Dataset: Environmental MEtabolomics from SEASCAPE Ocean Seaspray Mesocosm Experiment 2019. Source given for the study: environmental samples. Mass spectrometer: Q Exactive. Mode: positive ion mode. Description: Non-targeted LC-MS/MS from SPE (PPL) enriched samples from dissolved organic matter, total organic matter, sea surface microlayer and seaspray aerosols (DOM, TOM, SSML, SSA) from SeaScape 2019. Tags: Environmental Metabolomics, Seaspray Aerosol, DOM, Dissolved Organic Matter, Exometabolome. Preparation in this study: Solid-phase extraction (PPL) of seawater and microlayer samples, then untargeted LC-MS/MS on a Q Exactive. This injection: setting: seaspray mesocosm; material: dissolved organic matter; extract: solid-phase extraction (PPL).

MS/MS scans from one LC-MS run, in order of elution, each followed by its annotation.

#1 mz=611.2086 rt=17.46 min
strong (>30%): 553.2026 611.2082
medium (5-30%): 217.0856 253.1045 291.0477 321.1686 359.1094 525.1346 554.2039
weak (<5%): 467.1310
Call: Ion C30H36NaO12+, likely [M+Na]+ of C30H36O12; structure open.
Assigned peaks: 611.2082: C30H36NaO12+ precursor; 553.2026: C28H34NaO10+; 525.1346: C25H26NaO11+; 467.1310: C23H24NaO9+; 359.1094: C17H20NaO7+; 321.1686: C18H25O5+; 291.0477: C12H12NaO7+; 253.1045: C11H18NaO5+; 217.0856: C13H13O3+

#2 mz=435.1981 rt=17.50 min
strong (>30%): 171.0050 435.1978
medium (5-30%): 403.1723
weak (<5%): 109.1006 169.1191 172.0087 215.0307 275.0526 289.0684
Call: Ion C21H32NaO8+, likely [M+Na]+ of C21H32O8; structure open.
Assigned peaks: 435.1978: C21H32NaO8+ precursor; 403.1723: C20H28NaO7+; 289.0684: C13H14NaO6+; 215.0307: C10H8NaO4+; 169.1191: C8H18NaO2+

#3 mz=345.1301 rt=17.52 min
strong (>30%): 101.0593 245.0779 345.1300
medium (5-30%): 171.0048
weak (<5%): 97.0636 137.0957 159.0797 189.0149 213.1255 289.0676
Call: Ion C17H22NaO6+, likely [M+Na]+ of C17H22O6; structure open. Class: Benzene and substituted derivatives.
Assigned peaks: 345.1300: C17H22NaO6+ precursor; 245.0779: C12H14NaO4+; 101.0593: C5H9O2+

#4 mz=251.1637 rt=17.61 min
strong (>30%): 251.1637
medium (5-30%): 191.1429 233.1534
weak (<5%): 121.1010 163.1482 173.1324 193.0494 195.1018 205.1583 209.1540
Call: Ion C15H23O3+, likely [M+H]+ of C15H22O3; structure open.
Assigned peaks: 251.1637: C15H23O3+ precursor; 233.1534: C15H21O2+; 209.1540: C13H21O2+; 205.1583: C14H21O+; 195.1018: C11H15O3+; 191.1429: C13H19O+; 173.1324: C13H17+; 163.1482: C12H19+; 121.1010: C9H13+

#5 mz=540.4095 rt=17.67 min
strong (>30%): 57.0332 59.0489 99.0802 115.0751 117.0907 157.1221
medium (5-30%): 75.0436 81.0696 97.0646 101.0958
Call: Ion C27H58NO9+, likely [M+NH4]+ of C27H54O9; structure open.
Assigned peaks: 157.1221: C9H17O2+; 117.0907: C6H13O2+; 115.0751: C6H11O2+; 101.0958: C6H13O+; 99.0802: C6H11O+; 97.0646: C6H9O+; 81.0696: C6H9+; 75.0436: C3H7O2+; 59.0489: C3H7O+; 57.0332: C3H5O+
Ranked candidates for C27H54O9 [M+NH4]+: C=CCOCC(C)OCC(C)OCC(C)OCC(C)OCC(C)OCC(C)OCC(C)OCC(C)O (in silico) (0.19); C=CCOC(C)COC(C)COC(C)COC(C)COC(C)COC(C)COC(C)COC(C)CO (in silico) (0.03); something else (0.78)

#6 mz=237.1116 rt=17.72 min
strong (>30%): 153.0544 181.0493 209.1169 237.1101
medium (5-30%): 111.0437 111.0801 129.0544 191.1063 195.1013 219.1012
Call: The ion is C13H17O4+.
Assigned peaks: 237.1101: C13H17O4+ precursor; 219.1012: C13H15O3+; 209.1169: C12H17O3+; 195.1013: C11H15O3+; 191.1063: C12H15O2+; 181.0493: C9H9O4+; 153.0544: C8H9O3+; 129.0544: C6H9O3+; 111.0801: C7H11O+; 111.0437: C6H7O2+

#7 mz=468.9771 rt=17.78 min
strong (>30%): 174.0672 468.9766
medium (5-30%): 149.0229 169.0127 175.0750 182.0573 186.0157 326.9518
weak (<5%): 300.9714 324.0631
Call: No annotation.

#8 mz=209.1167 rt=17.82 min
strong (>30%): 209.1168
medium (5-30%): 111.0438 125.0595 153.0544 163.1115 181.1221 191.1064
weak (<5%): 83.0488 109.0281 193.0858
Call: The ion is C12H17O3+.
Assigned peaks: 209.1168: C12H17O3+ precursor; 193.0858: C11H13O3+; 191.1064: C12H15O2+; 181.1221: C11H17O2+; 163.1115: C11H15O+; 153.0544: C8H9O3+; 125.0595: C7H9O2+; 111.0438: C6H7O2+; 109.0281: C6H5O2+; 83.0488: C5H7O+

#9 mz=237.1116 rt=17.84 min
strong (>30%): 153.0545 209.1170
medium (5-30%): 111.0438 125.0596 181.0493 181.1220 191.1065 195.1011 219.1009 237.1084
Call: The ion is C13H17O4+.
Assigned peaks: 219.1009: C13H15O3+; 209.1170: C12H17O3+; 195.1011: C11H15O3+; 191.1065: C12H15O2+; 181.1220: C11H17O2+; 181.0493: C9H9O4+; 153.0545: C8H9O3+; 125.0596: C7H9O2+; 111.0438: C6H7O2+

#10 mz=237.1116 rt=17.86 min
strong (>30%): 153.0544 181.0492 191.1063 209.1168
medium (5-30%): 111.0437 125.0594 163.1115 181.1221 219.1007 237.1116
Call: The ion is C13H17O4+.
Assigned peaks: 237.1116: C13H17O4+ precursor; 219.1007: C13H15O3+; 209.1168: C12H17O3+; 191.1063: C12H15O2+; 181.1221: C11H17O2+; 181.0492: C9H9O4+; 163.1115: C11H15O+; 153.0544: C8H9O3+; 125.0594: C7H9O2+; 111.0437: C6H7O2+
Ranked candidates for C13H16O4 [M+H]+: CC1(C)CC(=O)C2=C(C1)OC1OC(=O)CC21C (0.06); CC1(C)CC(=O)C2=C(C1)OC1(CCC(=O)O1)C2 (0.06); something else (0.88)

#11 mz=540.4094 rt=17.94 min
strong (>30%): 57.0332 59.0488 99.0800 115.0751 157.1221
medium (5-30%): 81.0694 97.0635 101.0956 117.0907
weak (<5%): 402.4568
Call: Ion C27H58NO9+, likely [M+NH4]+ of C27H54O9; structure open.
Assigned peaks: 157.1221: C9H17O2+; 117.0907: C6H13O2+; 115.0751: C6H11O2+; 101.0956: C6H13O+; 99.0800: C6H11O+; 81.0694: C6H9+; 59.0488: C3H7O+; 57.0332: C3H5O+
Ranked candidates for C27H54O9 [M+NH4]+: C=CCOCC(C)OCC(C)OCC(C)OCC(C)OCC(C)OCC(C)OCC(C)OCC(C)O (in silico) (0.19); C=CCOC(C)COC(C)COC(C)COC(C)COC(C)COC(C)COC(C)COC(C)CO (in silico) (0.03); something else (0.78)

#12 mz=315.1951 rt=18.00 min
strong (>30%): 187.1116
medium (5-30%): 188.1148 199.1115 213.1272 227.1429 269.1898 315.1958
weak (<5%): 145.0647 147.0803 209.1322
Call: [M+H]+, C20H26O3, CC(C)c1ccc2c(c1)C(=O)CC1C(C)(C(=O)O)CCCC21C, 1,4a-dimethyl-9-oxo-7-propan-2-yl-3,4,10,10a-tetrahydro-2H-phenanthrene-1-carboxylic acid [level 2].
Assigned peaks: 315.1958: C20H27O3+ precursor; 269.1898: C19H25O+; 227.1429: C16H19O+; 213.1272: C15H17O+; 209.1322: C16H17+; 199.1115: C14H15O+; 187.1116: C13H15O+; 147.0803: C10H11O+; 145.0647: C10H9O+

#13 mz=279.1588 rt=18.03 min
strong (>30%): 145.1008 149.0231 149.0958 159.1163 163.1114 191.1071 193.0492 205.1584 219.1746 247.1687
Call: The ion is C16H23O4+.
Assigned peaks: 205.1584: C14H21O+; 193.0492: C10H9O4+; 191.1071: C12H15O2+; 163.1114: C11H15O+; 159.1163: C12H15+; 149.0958: C10H13O+; 149.0231: C8H5O3+; 145.1008: C11H13+

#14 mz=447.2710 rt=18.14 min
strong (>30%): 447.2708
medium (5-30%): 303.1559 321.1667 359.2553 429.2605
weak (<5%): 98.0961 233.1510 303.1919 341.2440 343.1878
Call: Ion C24H40NaO6+, likely [M+Na]+ of C24H40O6; structure open.
Assigned peaks: 447.2708: C24H40NaO6+ precursor; 429.2605: C24H38NaO5+; 359.2553: C21H36NaO3+; 343.1878: C19H28NaO4+; 341.2440: C21H34NaO2+; 321.1667: C16H26NaO5+; 303.1919: C17H28NaO3+; 303.1559: C16H24NaO4+; 233.1510: C13H22NaO2+

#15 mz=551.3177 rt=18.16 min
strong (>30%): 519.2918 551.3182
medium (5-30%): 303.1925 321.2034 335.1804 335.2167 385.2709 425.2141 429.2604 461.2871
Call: Ion C28H48NaO9+, likely [M+Na]+ of C28H48O9; structure open.
Assigned peaks: 551.3182: C28H48NaO9+ precursor; 519.2918: C27H44NaO8+; 461.2871: C25H42NaO6+; 429.2604: C24H38NaO5+; 425.2141: C20H34NaO8+; 385.2709: C23H38NaO3+; 321.2034: C17H30NaO4+; 303.1925: C17H28NaO3+

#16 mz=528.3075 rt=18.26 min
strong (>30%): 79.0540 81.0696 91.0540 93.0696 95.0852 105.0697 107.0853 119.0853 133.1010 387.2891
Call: Lipid: LPE 22:5 (C27H46NO7P, [M+H]+).
Assigned peaks: 387.2891: C25H39O3+; 133.1010: C10H13+; 119.0853: C9H11+; 107.0853: C8H11+; 105.0697: C8H9+; 95.0852: C7H11+; 93.0696: C7H9+; 91.0540: C7H7+; 81.0696: C6H9+; 79.0540: C6H7+

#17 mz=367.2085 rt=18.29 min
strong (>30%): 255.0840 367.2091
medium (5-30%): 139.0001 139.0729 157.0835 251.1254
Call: Ion C18H32NaO6+, likely [M+Na]+ of C18H32O6; structure open. Class: Fatty Acyls.
Assigned peaks: 367.2091: C18H32NaO6+ precursor; 255.0840: C10H16NaO6+; 251.1254: C12H20NaO4+; 157.0835: C6H14NaO3+; 139.0729: C6H12NaO2+; 139.0001: C4H4NaO4+

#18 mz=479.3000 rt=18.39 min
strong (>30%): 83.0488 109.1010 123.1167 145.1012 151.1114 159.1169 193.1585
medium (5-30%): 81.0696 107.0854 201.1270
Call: The ion is C27H43O7+.
Assigned peaks: 201.1270: C14H17O+; 193.1585: C13H21O+; 159.1169: C12H15+; 151.1114: C10H15O+; 145.1012: C11H13+; 123.1167: C9H15+; 109.1010: C8H13+; 107.0854: C8H11+; 83.0488: C5H7O+; 81.0696: C6H9+

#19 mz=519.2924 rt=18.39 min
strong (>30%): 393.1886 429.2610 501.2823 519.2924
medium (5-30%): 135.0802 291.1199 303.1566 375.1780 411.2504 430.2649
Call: Ion C27H44NaO8+, likely [M+Na]+ of C27H44O8; structure open.
Assigned peaks: 519.2924: C27H44NaO8+ precursor; 501.2823: C27H42NaO7+; 429.2610: C24H38NaO5+; 411.2504: C24H36NaO4+; 393.1886: C19H30NaO7+; 375.1780: C19H28NaO6+; 303.1566: C16H24NaO4+; 291.1199: C14H20NaO5+; 135.0802: C9H11O+

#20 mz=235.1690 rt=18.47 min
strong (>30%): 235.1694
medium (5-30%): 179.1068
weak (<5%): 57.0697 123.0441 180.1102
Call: Best structure, with high confidence: 3,5-Ditert-butyl-4-hydroxybenzaldehyde, CC(C)(C)c1cc(C=O)cc(C(C)(C)C)c1O (C15H22O2, [M+H]+).
Assigned peaks: 235.1694: C15H23O2+ precursor; 179.1068: C11H15O2+; 57.0697: C4H9+
Ranked candidates for C15H22O2 [M+H]+: 3,5-Ditert-butyl-4-hydroxybenzaldehyde, CC(C)(C)c1cc(C=O)cc(C(C)(C)C)c1O (0.91); 3,5-Di-tert-butylsalicylaldehyde, CC(C)(C)c1cc(C=O)c(O)c(C(C)(C)C)c1 (0.05); something else (0.04)
